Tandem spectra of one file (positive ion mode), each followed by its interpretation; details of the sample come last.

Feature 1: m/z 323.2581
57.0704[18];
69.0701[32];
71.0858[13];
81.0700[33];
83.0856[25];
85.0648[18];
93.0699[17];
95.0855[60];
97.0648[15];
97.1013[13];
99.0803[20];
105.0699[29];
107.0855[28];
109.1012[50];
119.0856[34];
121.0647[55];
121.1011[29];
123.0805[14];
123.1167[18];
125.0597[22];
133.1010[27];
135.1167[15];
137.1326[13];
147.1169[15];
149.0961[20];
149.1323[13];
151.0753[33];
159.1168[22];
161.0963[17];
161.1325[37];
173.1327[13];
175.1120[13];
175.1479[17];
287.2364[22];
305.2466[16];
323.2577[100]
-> The ion is C20H35O3+. Estimated probability 1.00. tR 9.0 min.
Peak assignments: m/z 323.2577 C20H35O3+ precursor | m/z 305.2466 C20H33O2+ (H2O lost) | m/z 287.2364 C20H31O+ (2 H2O lost) | m/z 175.1479 C13H19+ | m/z 175.1120 C12H15O+ | m/z 173.1327 C13H17+ | m/z 161.1325 C12H17+ | m/z 161.0963 C11H13O+ | m/z 159.1168 C12H15+ | m/z 151.0753 C9H11O2+ | m/z 149.1323 C11H17+ | m/z 149.0961 C10H13O+ | m/z 147.1169 C11H15+ | m/z 137.1326 C10H17+ | m/z 135.1167 C10H15+ | m/z 133.1010 C10H13+ | m/z 125.0597 C7H9O2+ | m/z 123.1167 C9H15+ | m/z 123.0805 C8H11O+ | m/z 121.1011 C9H13+ | m/z 121.0647 C8H9O+ | m/z 119.0856 C9H11+ | m/z 109.1012 C8H13+ | m/z 107.0855 C8H11+ | m/z 105.0699 C8H9+ | m/z 99.0803 C6H11O+ | m/z 97.1013 C7H13+ | m/z 97.0648 C6H9O+ | m/z 95.0855 C7H11+ | m/z 93.0699 C7H9+ | m/z 85.0648 C5H9O+ | m/z 83.0856 C6H11+ | m/z 81.0700 C6H9+ | m/z 71.0858 C5H11+ | m/z 69.0701 C5H9+ | m/z 57.0704 C4H9+

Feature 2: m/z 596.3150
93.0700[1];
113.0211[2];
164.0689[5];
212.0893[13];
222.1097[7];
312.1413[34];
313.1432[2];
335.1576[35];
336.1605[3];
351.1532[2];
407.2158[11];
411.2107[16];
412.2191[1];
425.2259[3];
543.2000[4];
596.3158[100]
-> Likely formula C27H47N3O10 ([M+Na]+, ion C27H47N3NaO10+). Estimated probability 0.98. tR 8.8 min.
Peak assignments: m/z 596.3158 C27H47N3NaO10+ precursor | m/z 335.1576 C15H24N2NaO5+ | m/z 212.0893 C8H15NNaO4+ | m/z 164.0689 C7H11NNaO2+ | m/z 113.0211 C3H6NaO3+
Chance of each structure for C27H47N3O10 [M+Na]+: COC(=O)C(NC(=O)C(C)OC(=O)C(NC(=O)C(OC(=O)C(NC(=O)C(C)O)C(C)C)C(C)C)C(C)C)C(C)C (in silico) 0.15 | CC(C)CC(NC(=O)C(C)OC(=O)C(NC(=O)C(OC(=O)C(NC(=O)C(C)O)C(C)C)C(C)C)C(C)C)C(=O)O (in silico) 0.04 | other 0.81

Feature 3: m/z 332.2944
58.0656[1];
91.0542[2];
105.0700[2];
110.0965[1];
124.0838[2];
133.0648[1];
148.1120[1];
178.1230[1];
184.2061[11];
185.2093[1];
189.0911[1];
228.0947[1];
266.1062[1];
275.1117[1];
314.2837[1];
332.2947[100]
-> The ion is C22H38NO+. Estimated probability 0.98. tR 8.8 min.
Peak assignments: m/z 332.2947 C22H38NO+ precursor | m/z 314.2837 C22H36N+ (H2O lost) | m/z 184.2061 C12H26N+ | m/z 178.1230 C11H16NO+ | m/z 148.1120 C10H14N+ | m/z 133.0648 C9H9O+ | m/z 110.0965 C7H12N+ | m/z 105.0700 C8H9+ | m/z 91.0542 C7H7+ | m/z 58.0656 C3H8N+
Chance of each structure for C22H37NO [M+H]+: 1-methyl-5-nonyl-2-(2-phenylethyl)pyrrolidin-3-ol, CCCCCCCCCC1CC(O)C(CCc2ccccc2)N1C 0.19 | CCCCCCCCCCC1CC(O)C(Cc2ccccc2)N1C (in silico) 0.13 | other 0.68

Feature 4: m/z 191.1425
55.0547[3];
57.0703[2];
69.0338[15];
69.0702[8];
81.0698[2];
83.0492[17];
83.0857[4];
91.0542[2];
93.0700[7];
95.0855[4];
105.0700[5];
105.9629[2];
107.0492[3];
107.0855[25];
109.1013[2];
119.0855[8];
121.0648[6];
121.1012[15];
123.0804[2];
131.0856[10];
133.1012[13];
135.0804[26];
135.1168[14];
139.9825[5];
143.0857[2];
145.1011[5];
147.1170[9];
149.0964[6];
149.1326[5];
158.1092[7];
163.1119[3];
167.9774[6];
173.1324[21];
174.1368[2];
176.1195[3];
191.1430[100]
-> Likely formula C13H18O ([M+H]+, ion C13H19O+). Estimated probability 0.74. tR 9.0 min.
Peak assignments: m/z 191.1430 C13H19O+ precursor | m/z 176.1195 C12H16O+• | m/z 173.1324 C13H17+ (H2O lost) | m/z 163.1119 C11H15O+ (C2H4 lost) | m/z 158.1092 C12H14+• | m/z 149.1326 C11H17+ (C2H2O lost) | m/z 149.0964 C10H13O+ (C3H6 lost) | m/z 147.1170 C11H15+ (C2H4O lost) | m/z 145.1011 C11H13+ (C2H6O lost) | m/z 143.0857 C11H11+ (C2H8O lost) | m/z 135.1168 C10H15+ (C3H4O lost) | m/z 135.0804 C9H11O+ (C4H8 lost) | m/z 133.1012 C10H13+ (C3H6O lost) | m/z 131.0856 C10H11+ (C3H8O lost) | m/z 123.0804 C8H11O+ (C5H8 lost) | m/z 121.1012 C9H13+ (C4H6O lost) | m/z 121.0648 C8H9O+ (C5H10 lost) | m/z 119.0855 C9H11+ (C4H8O lost) | m/z 109.1013 C8H13+ (C5H6O lost) | m/z 107.0855 C8H11+ (C5H8O lost) | m/z 107.0492 C7H7O+ (C6H12 lost) | m/z 105.0700 C8H9+ (C5H10O lost) | m/z 95.0855 C7H11+ (C6H8O lost) | m/z 93.0700 C7H9+ (C6H10O lost) | m/z 91.0542 C7H7+ | m/z 83.0857 C6H11+ | m/z 83.0492 C5H7O+ | m/z 81.0698 C6H9+ | m/z 69.0702 C5H9+ | m/z 69.0338 C4H5O+ | m/z 57.0703 C4H9+ | m/z 55.0547 C4H7+
Chance of each structure for C13H18O [M+H]+: 4-[(E)-but-2-enylidene]-3,5,5-trimethylcyclohex-2-en-1-one, CC=CC=C1C(C)=CC(=O)CC1(C)C 0.28 | Damascenone, CC=CC(=O)C1=C(C)C=CCC1(C)C 0.26 | 1,5,9-trimethylbicyclo[4.3.1]deca-4,8-dien-3-one, CC1=CC(=O)CC2(C)CC1CC=C2C 0.04 | 4,8,8a-trimethyl-1,4a,5,6-tetrahydronaphthalen-2-one, CC1=CC(=O)CC2(C)C(C)=CCCC12 0.04 | 5,5,7-trimethyl-3,4,4a,6-tetrahydronaphthalen-2-one, CC1=CC2=CC(=O)CCC2C(C)(C)C1 0.03 | other 0.35

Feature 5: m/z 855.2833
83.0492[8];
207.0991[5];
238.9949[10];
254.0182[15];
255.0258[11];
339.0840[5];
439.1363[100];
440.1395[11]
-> The ion is C44H48NaO16+. Estimated probability 1.00. tR 9.0 min.
Peak assignments: m/z 339.0840 C17H16NaO6+ | m/z 255.0258 C12H8NaO5+ | m/z 254.0182 C12H7NaO5+• | m/z 207.0991 C10H16NaO3+ | m/z 83.0492 C5H7O+

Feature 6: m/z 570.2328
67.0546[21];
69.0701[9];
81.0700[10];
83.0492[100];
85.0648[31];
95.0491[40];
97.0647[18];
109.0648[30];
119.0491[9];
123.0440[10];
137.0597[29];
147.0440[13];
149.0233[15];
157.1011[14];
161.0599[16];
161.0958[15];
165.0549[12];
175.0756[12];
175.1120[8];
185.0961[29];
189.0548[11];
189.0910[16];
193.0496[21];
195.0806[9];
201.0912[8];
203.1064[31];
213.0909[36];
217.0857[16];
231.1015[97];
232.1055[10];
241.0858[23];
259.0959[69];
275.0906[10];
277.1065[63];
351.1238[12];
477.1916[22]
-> The ion is C30H36NO10+. Estimated probability 0.97. tR 9.0 min.
Peak assignments: m/z 477.1916 C28H29O7+ (C2H7NO3 lost) | m/z 351.1238 C21H19O5+ | m/z 277.1065 C15H17O5+ | m/z 275.0906 C15H15O5+ | m/z 259.0959 C15H15O4+ | m/z 241.0858 C15H13O3+ | m/z 231.1015 C14H15O3+ | m/z 217.0857 C13H13O3+ | m/z 213.0909 C14H13O2+ | m/z 203.1064 C13H15O2+ | m/z 201.0912 C13H13O2+ | m/z 195.0806 C14H11O+ | m/z 193.0496 C10H9O4+ | m/z 189.0910 C12H13O2+ | m/z 189.0548 C11H9O3+ | m/z 185.0961 C13H13O+ | m/z 175.1120 C12H15O+ | m/z 175.0756 C11H11O2+ | m/z 165.0549 C9H9O3+ | m/z 161.0958 C11H13O+ | m/z 161.0599 C10H9O2+ | m/z 157.1011 C12H13+ | m/z 149.0233 C8H5O3+ | m/z 147.0440 C9H7O2+ | m/z 137.0597 C8H9O2+ | m/z 123.0440 C7H7O2+ | m/z 119.0491 C8H7O+ | m/z 109.0648 C7H9O+ | m/z 97.0647 C6H9O+ | m/z 95.0491 C6H7O+ | m/z 85.0648 C5H9O+ | m/z 83.0492 C5H7O+ | m/z 81.0700 C6H9+ | m/z 69.0701 C5H9+ | m/z 67.0546 C5H7+

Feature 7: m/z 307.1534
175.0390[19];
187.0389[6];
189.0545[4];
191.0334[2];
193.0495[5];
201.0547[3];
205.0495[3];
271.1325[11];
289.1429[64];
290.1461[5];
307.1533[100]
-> Likely formula C17H22O5 ([M+H]+, ion C17H23O5+). Estimated probability 0.94. tR 8.8 min.
Peak assignments: m/z 307.1533 C17H23O5+ precursor | m/z 289.1429 C17H21O4+ (H2O lost) | m/z 271.1325 C17H19O3+ (2 H2O lost) | m/z 205.0495 C11H9O4+ | m/z 193.0495 C10H9O4+ | m/z 189.0545 C11H9O3+ | m/z 175.0390 C10H7O3+

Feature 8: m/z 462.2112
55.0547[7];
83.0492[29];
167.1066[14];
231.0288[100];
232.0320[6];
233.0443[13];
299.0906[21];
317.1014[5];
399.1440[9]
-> Likely formula C24H28O8 ([M+NH4]+, ion C24H32NO8+). Estimated probability 0.99. tR 8.9 min.
Peak assignments: m/z 399.1440 C22H23O7+ (C2H9NO lost) | m/z 317.1014 C17H17O6+ | m/z 299.0906 C17H15O5+ | m/z 233.0443 C12H9O5+ | m/z 231.0288 C12H7O5+ | m/z 167.1066 C10H15O2+ | m/z 83.0492 C5H7O+ | m/z 55.0547 C4H7+
Chance of each structure for C24H28O8 [M+NH4]+: CC=C(C)C(=O)OC(COc1c2occc2c(OC)c2ccc(=O)oc12)C(C)(C)OCC (in silico) 0.20 | other 0.80

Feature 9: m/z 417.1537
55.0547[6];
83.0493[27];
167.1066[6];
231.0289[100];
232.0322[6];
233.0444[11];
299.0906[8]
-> Neutral formula C22H24O8 ([M+H]+); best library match [3-hydroxy-1-(4-methoxy-7-oxofuro[3,2-g]chromen-9-yl)oxy-3-methylbutan-2-yl] (E)-2-methylbut-2-enoate, SMILES CC=C(C)C(=O)OC(COc1c2occc2c(OC)c2ccc(=O)oc12)C(C)(C)O. Regioisomers cannot be ruled out by MS2. tR 9.1 min.
Peak assignments: m/z 299.0906 C17H15O5+ | m/z 233.0444 C12H9O5+ (*Oc1c2occc2c(OC)c2ccc(=O)oc12) | m/z 231.0289 C12H7O5+ (*Oc1c2occc2c(OC)c2ccc(=O)oc12) | m/z 167.1066 C10H15O2+ | m/z 83.0493 C5H7O+ (*C(=O)C(C)=CC) | m/z 55.0547 C4H7+ (*C(C)=CC)

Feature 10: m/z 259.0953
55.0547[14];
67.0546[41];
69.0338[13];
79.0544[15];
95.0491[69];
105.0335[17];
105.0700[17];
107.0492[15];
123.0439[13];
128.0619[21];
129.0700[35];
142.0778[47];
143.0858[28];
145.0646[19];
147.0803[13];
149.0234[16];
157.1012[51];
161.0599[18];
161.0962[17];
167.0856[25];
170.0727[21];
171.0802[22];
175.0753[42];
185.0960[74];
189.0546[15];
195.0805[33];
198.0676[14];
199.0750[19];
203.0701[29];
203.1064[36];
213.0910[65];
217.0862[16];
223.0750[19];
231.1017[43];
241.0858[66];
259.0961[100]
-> The ion is C15H15O4+. Estimated probability 1.00. May be an in-source fragment of scan 6. tR 9.0 min.
Peak assignments: m/z 259.0961 C15H15O4+ precursor | m/z 241.0858 C15H13O3+ (H2O lost) | m/z 231.1017 C14H15O3+ (CO lost) | m/z 223.0750 C15H11O2+ (2 H2O lost) | m/z 217.0862 C13H13O3+ (C2H2O lost) | m/z 213.0910 C14H13O2+ (CH2O2 lost) | m/z 203.1064 C13H15O2+ (C2O2 lost) | m/z 203.0701 C12H11O3+ (C3H4O lost) | m/z 199.0750 C13H11O2+ (C2H4O2 lost) | m/z 198.0676 C13H10O2+• | m/z 195.0805 C14H11O+ (CH2O2 + H2O lost) | m/z 189.0546 C11H9O3+ (C4H6O lost) | m/z 185.0960 C13H13O+ (C2H2O3 lost) | m/z 175.0753 C11H11O2+ (C4H4O2 lost) | m/z 171.0802 C12H11O+ (C3H4O3 lost) | m/z 170.0727 C12H10O+• | m/z 167.0856 C13H11+ (C2H4O4 lost) | m/z 161.0962 C11H13O+ (C4H2O3 lost) | m/z 161.0599 C10H9O2+ (C5H6O2 lost) | m/z 157.1012 C12H13+ | m/z 149.0234 C8H5O3+ | m/z 147.0803 C10H11O+ | m/z 145.0646 C10H9O+ | m/z 143.0858 C11H11+ | m/z 142.0778 C11H10+• | m/z 129.0700 C10H9+ | m/z 128.0619 C10H8+• | m/z 123.0439 C7H7O2+ | m/z 107.0492 C7H7O+ | m/z 105.0700 C8H9+ | m/z 105.0335 C7H5O+ | m/z 95.0491 C6H7O+ | m/z 79.0544 C6H7+ | m/z 69.0338 C4H5O+ | m/z 67.0546 C5H7+ | m/z 55.0547 C4H7+

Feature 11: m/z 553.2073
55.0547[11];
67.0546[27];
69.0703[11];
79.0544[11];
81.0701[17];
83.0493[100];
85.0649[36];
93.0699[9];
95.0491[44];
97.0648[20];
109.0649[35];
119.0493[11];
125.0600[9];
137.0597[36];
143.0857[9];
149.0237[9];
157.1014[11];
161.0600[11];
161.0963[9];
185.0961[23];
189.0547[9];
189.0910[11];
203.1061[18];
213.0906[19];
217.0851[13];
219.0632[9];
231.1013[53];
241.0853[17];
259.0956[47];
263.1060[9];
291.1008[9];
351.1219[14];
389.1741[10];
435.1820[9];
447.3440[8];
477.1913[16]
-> The ion is C30H33O10+. Estimated probability 0.96. tR 9.0 min.
Peak assignments: m/z 477.1913 C28H29O7+ (C2H4O3 lost) | m/z 435.1820 C26H27O6+ | m/z 389.1741 C25H25O4+ | m/z 351.1219 C21H19O5+ | m/z 291.1008 C19H15O3+ | m/z 263.1060 C18H15O2+ | m/z 259.0956 C15H15O4+ | m/z 241.0853 C15H13O3+ | m/z 231.1013 C14H15O3+ | m/z 217.0851 C13H13O3+ | m/z 213.0906 C14H13O2+ | m/z 203.1061 C13H15O2+ | m/z 189.0910 C12H13O2+ | m/z 189.0547 C11H9O3+ | m/z 185.0961 C13H13O+ | m/z 161.0963 C11H13O+ | m/z 161.0600 C10H9O2+ | m/z 157.1014 C12H13+ | m/z 149.0237 C8H5O3+ | m/z 143.0857 C11H11+ | m/z 137.0597 C8H9O2+ | m/z 125.0600 C7H9O2+ | m/z 119.0493 C8H7O+ | m/z 109.0649 C7H9O+ | m/z 97.0648 C6H9O+ | m/z 95.0491 C6H7O+ | m/z 93.0699 C7H9+ | m/z 85.0649 C5H9O+ | m/z 83.0493 C5H7O+ | m/z 81.0701 C6H9+ | m/z 79.0544 C6H7+ | m/z 69.0703 C5H9+ | m/z 67.0546 C5H7+ | m/z 55.0547 C4H7+

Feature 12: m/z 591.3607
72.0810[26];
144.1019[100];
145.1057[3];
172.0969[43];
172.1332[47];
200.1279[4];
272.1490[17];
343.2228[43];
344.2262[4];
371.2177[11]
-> Likely formula C27H47N3O10 ([M+NH4]+, ion C27H51N4O10+). Another ion of the same compound would help confirm this. Estimated probability 0.92. tR 8.8 min.
Peak assignments: m/z 371.2177 C18H31N2O6+ | m/z 343.2228 C17H31N2O5+ | m/z 272.1490 C13H22NO5+ | m/z 172.1332 C9H18NO2+ | m/z 172.0969 C8H14NO3+ | m/z 144.1019 C7H14NO2+ | m/z 72.0810 C4H10N+

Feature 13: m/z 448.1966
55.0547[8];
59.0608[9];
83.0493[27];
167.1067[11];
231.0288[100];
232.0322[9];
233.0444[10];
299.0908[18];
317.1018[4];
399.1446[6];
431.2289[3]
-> Level 3: related to the [M+NH4]+ ion of [3-hydroxy-1-(4-methoxy-7-oxofuro[3,2-g]chromen-9-yl)oxy-3-methylbutan-2-yl] (E)-2-methylbut-2-enoate, CC=C(C)C(=O)OC(COc1c2occc2c(OC)c2ccc(=O)oc12)C(C)(C)O, with +CH2 (+14.0157 Da). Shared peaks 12, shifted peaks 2. So [M+NH4]+ of C23H26O8. The scaffold is a hypothesis. tR 9.0 min.
Peak assignments: m/z 399.1446 C22H23O7+ (CH7NO lost) | m/z 317.1018 C17H17O6+ | m/z 299.0908 C17H15O5+ | m/z 233.0444 C12H9O5+ | m/z 231.0288 C12H7O5+ | m/z 167.1067 C10H15O2+ | m/z 83.0493 C5H7O+ | m/z 55.0547 C4H7+

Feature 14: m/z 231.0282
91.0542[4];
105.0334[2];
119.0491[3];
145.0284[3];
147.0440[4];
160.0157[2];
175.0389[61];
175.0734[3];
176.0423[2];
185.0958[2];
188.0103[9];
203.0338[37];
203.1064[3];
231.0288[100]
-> The ion is C12H7O5+. Estimated probability 1.00. tR 9.0 min.
Peak assignments: m/z 231.0288 C12H7O5+ precursor | m/z 203.0338 C11H7O4+ (CO lost) | m/z 175.0389 C10H7O3+ (C2O2 lost) | m/z 147.0440 C9H7O2+ (C3O3 lost) | m/z 145.0284 C9H5O2+ (C3H2O3 lost)

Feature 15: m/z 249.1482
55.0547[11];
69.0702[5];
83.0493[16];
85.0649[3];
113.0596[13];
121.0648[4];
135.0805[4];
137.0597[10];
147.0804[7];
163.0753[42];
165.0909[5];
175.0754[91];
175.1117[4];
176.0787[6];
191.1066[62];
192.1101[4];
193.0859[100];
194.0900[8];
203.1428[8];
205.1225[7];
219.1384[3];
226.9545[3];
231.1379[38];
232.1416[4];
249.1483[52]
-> The ion is C15H21O3+. Estimated probability 1.00. tR 9.1 min.
Peak assignments: m/z 249.1483 C15H21O3+ precursor | m/z 231.1379 C15H19O2+ (H2O lost) | m/z 205.1225 C13H17O2+ (C2H4O lost) | m/z 203.1428 C14H19O+ (CH2O2 lost) | m/z 193.0859 C11H13O3+ (C4H8 lost) | m/z 191.1066 C12H15O2+ (C3H6O lost) | m/z 175.0754 C11H11O2+ (C4H10O lost) | m/z 165.0909 C10H13O2+ (C5H8O lost) | m/z 163.0753 C10H11O2+ (C5H10O lost) | m/z 147.0804 C10H11O+ | m/z 137.0597 C8H9O2+ | m/z 135.0805 C9H11O+ | m/z 113.0596 C6H9O2+ | m/z 83.0493 C5H7O+ | m/z 69.0702 C5H9+ | m/z 55.0547 C4H7+

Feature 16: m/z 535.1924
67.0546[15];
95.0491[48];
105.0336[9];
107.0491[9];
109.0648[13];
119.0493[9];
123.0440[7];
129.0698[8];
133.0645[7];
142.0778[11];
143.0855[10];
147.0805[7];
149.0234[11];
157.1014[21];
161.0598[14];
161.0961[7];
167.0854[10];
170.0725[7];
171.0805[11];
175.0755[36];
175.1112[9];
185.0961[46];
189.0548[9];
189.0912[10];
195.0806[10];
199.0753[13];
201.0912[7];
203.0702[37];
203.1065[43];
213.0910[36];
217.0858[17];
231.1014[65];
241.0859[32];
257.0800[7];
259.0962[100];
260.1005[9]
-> The ion is C30H31O9+. Estimated probability 0.98. tR 9.0 min.
Peak assignments: m/z 259.0962 C15H15O4+ | m/z 257.0800 C15H13O4+ | m/z 241.0859 C15H13O3+ | m/z 231.1014 C14H15O3+ | m/z 217.0858 C13H13O3+ | m/z 213.0910 C14H13O2+ | m/z 203.1065 C13H15O2+ | m/z 203.0702 C12H11O3+ | m/z 201.0912 C13H13O2+ | m/z 199.0753 C13H11O2+ | m/z 195.0806 C14H11O+ | m/z 189.0912 C12H13O2+ | m/z 189.0548 C11H9O3+ | m/z 185.0961 C13H13O+ | m/z 175.1112 C12H15O+ | m/z 175.0755 C11H11O2+ | m/z 171.0805 C12H11O+ | m/z 167.0854 C13H11+ | m/z 161.0961 C11H13O+ | m/z 161.0598 C10H9O2+ | m/z 157.1014 C12H13+ | m/z 149.0234 C8H5O3+ | m/z 147.0805 C10H11O+ | m/z 143.0855 C11H11+ | m/z 142.0778 C11H10+• | m/z 133.0645 C9H9O+ | m/z 129.0698 C10H9+ | m/z 123.0440 C7H7O2+ | m/z 119.0493 C8H7O+ | m/z 109.0648 C7H9O+ | m/z 107.0491 C7H7O+ | m/z 105.0336 C7H5O+ | m/z 95.0491 C6H7O+ | m/z 67.0546 C5H7+

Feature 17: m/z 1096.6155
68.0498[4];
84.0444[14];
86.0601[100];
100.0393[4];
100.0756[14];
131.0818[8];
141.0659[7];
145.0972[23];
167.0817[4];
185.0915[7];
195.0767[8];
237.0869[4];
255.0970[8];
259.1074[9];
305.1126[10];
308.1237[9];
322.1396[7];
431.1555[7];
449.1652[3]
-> [M+NH4]+ of Pneumocandin A0 (C51H82N8O17); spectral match. CCC(C)CC(C)CCCCCCCCC(O)=NC1CC(O)C(O)N=C(O)C2C(O)C(C)CN2C(=O)C(C(O)CC(=N)O)N=C(O)C(C(O)C(O)c2ccc(O)cc2)N=C(O)C2CC(O)CN2C(=O)C(C(C)O)N=C1O Chain isomers are possible. tR 8.9 min.
Peak assignments: m/z 305.1126 C15H17N2O5+ | m/z 259.1074 C14H15N2O3+ | m/z 255.0970 C11H15N2O5+ | m/z 237.0869 C11H13N2O4+ | m/z 195.0767 C9H11N2O3+ | m/z 185.0915 C8H13N2O3+ | m/z 167.0817 C8H11N2O2+ | m/z 145.0972 C6H13N2O2+ | m/z 141.0659 C6H9N2O2+ | m/z 131.0818 C5H11N2O2+ | m/z 100.0756 C5H10NO+ | m/z 100.0393 C4H6NO2+ | m/z 86.0601 C4H8NO+ | m/z 84.0444 C4H6NO+

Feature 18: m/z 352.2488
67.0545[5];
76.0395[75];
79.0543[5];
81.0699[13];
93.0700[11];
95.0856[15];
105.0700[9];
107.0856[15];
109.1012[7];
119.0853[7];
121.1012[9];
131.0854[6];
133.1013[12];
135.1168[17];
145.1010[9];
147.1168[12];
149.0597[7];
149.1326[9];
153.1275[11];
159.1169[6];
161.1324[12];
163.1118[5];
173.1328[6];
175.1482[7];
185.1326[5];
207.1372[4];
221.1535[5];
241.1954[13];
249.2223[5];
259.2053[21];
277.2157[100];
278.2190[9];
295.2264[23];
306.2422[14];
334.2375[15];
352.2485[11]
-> The ion is C20H34NO4+. Class: Carboxylic acids and derivatives. Estimated probability 1.00. tR 9.1 min.
Peak assignments: m/z 352.2485 C20H34NO4+ precursor | m/z 334.2375 C20H32NO3+ (H2O lost) | m/z 306.2422 C19H32NO2+ (CH2O2 lost) | m/z 295.2264 C18H31O3+ (C2H3NO lost) | m/z 277.2157 C18H29O2+ (C2H5NO2 lost) | m/z 259.2053 C18H27O+ (C2H7NO3 lost) | m/z 249.2223 C17H29O+ | m/z 241.1954 C18H25+ | m/z 221.1535 C14H21O2+ | m/z 207.1372 C13H19O2+ | m/z 185.1326 C14H17+ | m/z 175.1482 C13H19+ | m/z 173.1328 C13H17+ | m/z 163.1118 C11H15O+ | m/z 161.1324 C12H17+ | m/z 159.1169 C12H15+ | m/z 153.1275 C10H17O+ | m/z 149.1326 C11H17+ | m/z 149.0597 C9H9O2+ | m/z 147.1168 C11H15+ | m/z 145.1010 C11H13+ | m/z 135.1168 C10H15+ | m/z 133.1013 C10H13+ | m/z 131.0854 C10H11+ | m/z 121.1012 C9H13+ | m/z 119.0853 C9H11+ | m/z 109.1012 C8H13+ | m/z 107.0856 C8H11+ | m/z 105.0700 C8H9+ | m/z 95.0856 C7H11+ | m/z 93.0700 C7H9+ | m/z 81.0699 C6H9+ | m/z 79.0543 C6H7+ | m/z 76.0395 C2H6NO2+ | m/z 67.0545 C5H7+

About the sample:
MS platform: Q-Exactive plus
Preparation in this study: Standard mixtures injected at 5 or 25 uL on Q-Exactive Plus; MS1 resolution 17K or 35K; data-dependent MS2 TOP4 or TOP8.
Run type: standard
Material: NIH standard mixture
Method: MS1 resolution 17K, TOP8
Dose: concentration level 1
Study: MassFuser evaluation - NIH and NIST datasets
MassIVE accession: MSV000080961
